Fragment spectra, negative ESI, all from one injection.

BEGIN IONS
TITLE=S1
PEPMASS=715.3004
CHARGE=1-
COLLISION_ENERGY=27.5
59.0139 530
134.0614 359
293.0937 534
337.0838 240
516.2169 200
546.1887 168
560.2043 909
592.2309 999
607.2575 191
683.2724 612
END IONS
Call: Assigned ions: 592.2309 C31H34N3O9-, 560.2043 C30H30N3O8-. C38H43N4O10-; most likely C38H44N4O10 as [M-H]-. No structure assigned. Class: Tetrapyrroles and derivatives. Estimated probability 0.96.

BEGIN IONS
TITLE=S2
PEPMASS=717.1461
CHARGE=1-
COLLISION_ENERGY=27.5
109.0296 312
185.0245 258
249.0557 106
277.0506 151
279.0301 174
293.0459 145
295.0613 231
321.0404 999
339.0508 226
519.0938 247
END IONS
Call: Fragment formulas: 519.0938 C27H19O11-, 339.0508 C18H11O7-, 295.0613 C17H11O5-, 109.0296 C6H5O2-. C36H29O16-; most likely C36H30O16 as [M-H]-. No structure assigned. Estimated probability 1.00.

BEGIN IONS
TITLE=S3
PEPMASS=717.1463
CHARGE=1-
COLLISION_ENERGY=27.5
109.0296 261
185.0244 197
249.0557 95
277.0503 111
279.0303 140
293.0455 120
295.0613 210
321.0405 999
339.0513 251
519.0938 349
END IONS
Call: Fragments: 519.0938 C27H19O11-, 339.0513 C18H11O7-, 295.0613 C17H11O5-, 293.0455 C17H9O5-, 277.0503 C17H9O4-, 109.0296 C6H5O2-. C36H29O16-; most likely C36H30O16 as [M-H]-. No structure assigned. Estimated probability 1.00.

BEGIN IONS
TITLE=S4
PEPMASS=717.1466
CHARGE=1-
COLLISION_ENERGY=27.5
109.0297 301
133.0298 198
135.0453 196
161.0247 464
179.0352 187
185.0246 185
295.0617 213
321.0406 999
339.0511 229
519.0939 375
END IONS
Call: Fragment formulas: 519.0939 C27H19O11-, 161.0247 C9H5O3-. C36H29O16-; most likely C36H30O16 as [M-H]-. No structure assigned. Estimated probability 0.99.

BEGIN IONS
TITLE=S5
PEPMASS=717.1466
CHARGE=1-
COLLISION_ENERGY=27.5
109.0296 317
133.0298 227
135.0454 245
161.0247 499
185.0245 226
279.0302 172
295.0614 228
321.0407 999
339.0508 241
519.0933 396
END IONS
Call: Fragments: 519.0933 C27H19O11-, 161.0247 C9H5O3-. C36H29O16-; most likely C36H30O16 as [M-H]-. No structure assigned. Estimated probability 0.98.

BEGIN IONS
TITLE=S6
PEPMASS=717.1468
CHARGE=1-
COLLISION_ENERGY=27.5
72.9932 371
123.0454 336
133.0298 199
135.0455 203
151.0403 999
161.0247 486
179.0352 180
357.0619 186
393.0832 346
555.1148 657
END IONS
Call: Main product ions: 555.1148 C27H23O13-, 161.0247 C9H5O3-, 151.0403 C8H7O3-. Composition C36H29O16-; not identified further. Estimated probability 0.99.

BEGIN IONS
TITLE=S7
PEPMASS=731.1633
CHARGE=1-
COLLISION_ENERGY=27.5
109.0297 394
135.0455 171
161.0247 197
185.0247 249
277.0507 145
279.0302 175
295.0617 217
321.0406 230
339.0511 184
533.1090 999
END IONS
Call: Fragment formulas: 533.1090 C28H21O11-, 295.0617 C17H11O5-, 161.0247 C9H5O3-, 109.0297 C6H5O2-. C37H31O16-; most likely C37H32O16 as [M-H]-. No structure assigned. Class: 2-arylbenzofuran flavonoids. Estimated probability 0.96.
Candidates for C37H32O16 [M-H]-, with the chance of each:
  0.20 9''-Methyl salvianolate B, COC(=O)C(Cc1ccc(O)c(O)c1)OC(=O)C1c2c(C=CC(=O)OC(Cc3ccc(O)c(O)c3)C(=O)O)ccc(O)c2OC1c1ccc(O)c(O)c1
  0.19 9'''-Methyl salvianolate B, COC(=O)C(Cc1ccc(O)c(O)c1)OC(=O)C=Cc1ccc(O)c2c1C(C(=O)OC(Cc1ccc(O)c(O)c1)C(=O)O)C(c1ccc(O)c(O)c1)O2
  0.61 none of these

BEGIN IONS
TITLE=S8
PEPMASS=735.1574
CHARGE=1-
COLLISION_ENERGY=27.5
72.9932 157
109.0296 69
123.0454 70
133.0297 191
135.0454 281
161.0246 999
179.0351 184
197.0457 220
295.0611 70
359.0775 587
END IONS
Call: Fragments: 359.0775 C18H15O8-, 161.0246 C9H5O3-. C36H31O17-; most likely C36H32O17 as [M-H]-. No structure assigned. Estimated probability 0.93.

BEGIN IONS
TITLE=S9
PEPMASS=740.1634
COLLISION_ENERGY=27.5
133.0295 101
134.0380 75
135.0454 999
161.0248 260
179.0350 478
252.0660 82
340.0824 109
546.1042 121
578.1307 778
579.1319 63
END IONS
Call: Not annotated.

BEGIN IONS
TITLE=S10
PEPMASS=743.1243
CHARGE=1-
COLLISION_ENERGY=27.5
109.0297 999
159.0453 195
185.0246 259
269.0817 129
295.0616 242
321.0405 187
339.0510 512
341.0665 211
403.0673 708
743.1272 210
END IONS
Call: Main product ions: 403.0673 C19H15O10-, 339.0510 C18H11O7-, 109.0297 C6H5O2-. Composition C37H27O17-; not identified further. Estimated probability 0.94.

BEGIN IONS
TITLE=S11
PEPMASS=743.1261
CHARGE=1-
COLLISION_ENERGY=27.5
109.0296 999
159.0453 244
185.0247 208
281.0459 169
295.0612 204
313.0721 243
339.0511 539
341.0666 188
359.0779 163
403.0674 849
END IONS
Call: Main product ions: 403.0674 C19H15O10-, 339.0511 C18H11O7-, 313.0721 C17H13O6-, 295.0612 C17H11O5-, 159.0453 C10H7O2-, 109.0296 C6H5O2-. Composition C37H27O17-; not identified further. Estimated probability 0.94.

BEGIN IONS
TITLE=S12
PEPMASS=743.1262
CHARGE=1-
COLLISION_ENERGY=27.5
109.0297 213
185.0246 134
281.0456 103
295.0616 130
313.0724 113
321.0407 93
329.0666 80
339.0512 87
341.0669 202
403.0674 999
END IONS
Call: Peaks explained: 403.0674 C19H15O10-, 341.0669 C18H13O7-, 295.0616 C17H11O5-, 109.0297 C6H5O2-. C37H27O17-; most likely C37H28O17 as [M-H]-. No structure assigned. Estimated probability 0.93.

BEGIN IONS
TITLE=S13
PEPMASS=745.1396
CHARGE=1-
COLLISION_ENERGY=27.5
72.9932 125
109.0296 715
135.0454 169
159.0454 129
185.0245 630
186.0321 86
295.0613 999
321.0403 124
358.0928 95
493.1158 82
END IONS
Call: Assigned ions: 295.0613 C17H11O5-, 109.0296 C6H5O2-. C37H29O17-; most likely C37H30O17 as [M-H]-. No structure assigned. Class: 2-arylbenzofuran flavonoids. Estimated probability 0.96.

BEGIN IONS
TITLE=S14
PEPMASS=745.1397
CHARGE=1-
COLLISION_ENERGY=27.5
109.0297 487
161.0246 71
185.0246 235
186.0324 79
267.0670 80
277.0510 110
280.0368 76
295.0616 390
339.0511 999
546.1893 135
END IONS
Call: Fragments: 339.0511 C18H11O7-, 295.0616 C17H11O5-, 277.0510 C17H9O4-, 109.0297 C6H5O2-. C37H29O17-; most likely C37H30O17 as [M-H]-. No structure assigned. Estimated probability 0.94.

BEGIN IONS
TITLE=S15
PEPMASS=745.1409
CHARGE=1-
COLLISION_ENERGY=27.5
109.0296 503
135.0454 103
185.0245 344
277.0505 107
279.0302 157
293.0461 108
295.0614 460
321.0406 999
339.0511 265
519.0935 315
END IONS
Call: Peaks explained: 295.0614 C17H11O5-, 109.0296 C6H5O2-. C37H29O17-; most likely C37H30O17 as [M-H]-. No structure assigned. Class: 2-arylbenzofuran flavonoids. Estimated probability 0.99.

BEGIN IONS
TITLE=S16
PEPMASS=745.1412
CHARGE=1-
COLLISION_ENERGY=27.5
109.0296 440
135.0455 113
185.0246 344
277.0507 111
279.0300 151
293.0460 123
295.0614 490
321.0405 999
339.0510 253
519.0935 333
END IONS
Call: Main product ions: 519.0935 C27H19O11-, 339.0510 C18H11O7-, 295.0614 C17H11O5-, 109.0296 C6H5O2-. C37H29O17-; most likely C37H30O17 as [M-H]-. No structure assigned. Class: 2-arylbenzofuran flavonoids. Estimated probability 0.99.

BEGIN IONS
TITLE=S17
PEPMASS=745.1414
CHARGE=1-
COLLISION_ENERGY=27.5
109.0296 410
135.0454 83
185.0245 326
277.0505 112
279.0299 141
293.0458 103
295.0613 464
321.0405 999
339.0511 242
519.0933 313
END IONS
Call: Assigned ions: 519.0933 C27H19O11-, 295.0613 C17H11O5-, 109.0296 C6H5O2-. C37H29O17-; most likely C37H30O17 as [M-H]-. No structure assigned. Class: 2-arylbenzofuran flavonoids. Estimated probability 0.99.

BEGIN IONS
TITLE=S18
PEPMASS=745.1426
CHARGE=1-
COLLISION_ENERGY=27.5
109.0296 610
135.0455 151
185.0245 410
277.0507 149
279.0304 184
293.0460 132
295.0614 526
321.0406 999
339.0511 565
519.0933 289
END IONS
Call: Main product ions: 339.0511 C18H11O7-, 295.0614 C17H11O5-, 109.0296 C6H5O2-. C37H29O17-; most likely C37H30O17 as [M-H]-. No structure assigned. Class: 2-arylbenzofuran flavonoids. Estimated probability 0.98.

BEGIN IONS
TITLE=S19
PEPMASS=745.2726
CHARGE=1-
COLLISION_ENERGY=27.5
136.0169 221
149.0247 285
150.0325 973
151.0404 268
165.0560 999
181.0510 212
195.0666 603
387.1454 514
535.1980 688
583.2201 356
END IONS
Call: Peaks explained: 535.1980 C30H31O9-, 165.0560 C9H9O3-. C37H45O16-; most likely C37H46O16 as [M-H]-. No structure assigned. Class: Lignan glycosides. Estimated probability 0.99.

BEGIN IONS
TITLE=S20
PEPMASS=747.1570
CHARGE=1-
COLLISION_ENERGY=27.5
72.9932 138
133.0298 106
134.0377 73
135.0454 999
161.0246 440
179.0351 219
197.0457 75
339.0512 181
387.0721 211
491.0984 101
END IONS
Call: Peaks explained: 387.0721 C19H15O9-, 339.0512 C18H11O7-, 179.0351 C9H7O4-, 161.0246 C9H5O3-, 135.0454 C8H7O2-, 72.9932 C2HO3-. C37H31O17-; most likely C37H32O17 as [M-H]-. No structure assigned. Estimated probability 0.96.
